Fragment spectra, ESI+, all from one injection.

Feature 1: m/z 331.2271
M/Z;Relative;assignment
81.070;284;C6H9+
83.086;221;C6H11+
85.101;194;C6H13+
95.086;425;C7H11+
109.101;250;C8H13+
111.081;254;C7H11O+
119.086;163;C9H11+
121.101;169;C9H13+
123.081;451;C8H11O+
149.060;957;C9H9O2+ (loss of C12H22O)
170.108;172;
197.133;167;C15H17+ (loss of C6H14O3)
197.190;274;C13H25O+ (loss of C8H6O2)
203.143;685;C14H19O+ (loss of C7H12O2)
215.144;268;C15H19O+ (loss of C6H12O2)
221.154;284;C14H21O2+ (loss of C7H10O)
233.154;771;C15H21O2+ (loss of C6H10O)
271.169;308;C18H23O2+ (loss of C3H8O)
295.206;179;C21H27O+ (loss of 2 H2O)
313.216;999;C21H29O2+ (loss of H2O)
313.273;301;
331.226;335;C21H31O3+ (precursor)
Call: Composition C21H31O3+; not identified further. It comes off at 10.4 min.

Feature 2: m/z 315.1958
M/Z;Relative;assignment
95.086;71;C7H11+
105.070;64;C8H9+
107.086;131;C8H11+
119.086;77;C9H11+ (loss of C11H16O3)
121.101;66;C9H13+ (loss of C11H14O3)
135.080;67;C9H11O+ (loss of C11H16O2)
145.101;70;C11H13+ (loss of C9H14O3)
151.076;105;C9H11O2+ (loss of C11H16O)
157.101;102;C12H13+ (loss of C8H14O3)
171.117;74;C13H15+ (loss of C7H12O3)
185.096;126;C13H13O+ (loss of C7H14O2)
191.144;95;C13H19O+ (loss of C7H8O2)
199.112;79;C14H15O+ (loss of C6H12O2)
203.070;127;C12H11O3+ (loss of C8H16)
213.128;78;C15H17O+ (loss of C5H10O2)
255.175;66;C18H23O+ (loss of C2H4O2)
259.133;263;C16H19O3+ (loss of C4H8)
274.120;74;
283.170;81;C19H23O2+ (loss of CH4O)
297.186;72;C20H25O2+ (loss of H2O)
297.290;96;
315.196;999;C20H27O3+ (precursor)
Call: Composition C20H27O3+; not identified further. It comes off at 10.5 min.

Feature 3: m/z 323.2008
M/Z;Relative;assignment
81.070;59;C6H9+
89.060;60;
93.070;77;C7H9+
95.086;79;C7H11+
105.070;44;C8H9+
107.086;59;C8H11+
109.065;43;C7H9O+
119.086;49;C9H11+
121.065;156;C8H9O+
121.101;79;C9H13+
133.101;56;C10H13+ (loss of C12H14O2)
143.086;44;C11H11+ (loss of C11H16O2)
147.117;54;C11H15+ (loss of C11H12O2)
159.117;50;C12H15+ (loss of C10H12O2)
173.133;63;C13H17+ (loss of C9H10O2)
175.149;132;C13H19+ (loss of C9H8O2)
177.127;47;C12H17O+ (loss of C10H10O)
185.133;73;C14H17+ (loss of C8H10O2)
203.143;999;C14H19O+ (loss of C8H8O)
225.127;105;C16H17O+ (loss of C6H10O)
305.188;56;
323.200;502;C22H27O2+ (precursor)
Call: Best ion formula, uncertain: C22H27O2+. It comes off at 10.5 min.

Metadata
Source given for the study: Ocean Environmental Samples
MS platform: Q Exactive
Study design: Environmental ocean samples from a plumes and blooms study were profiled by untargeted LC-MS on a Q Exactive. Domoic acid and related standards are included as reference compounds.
Method: Q Exactive LC-MS
Title: 220420 PlumesBlooms EnvMetabOrbi
MassIVE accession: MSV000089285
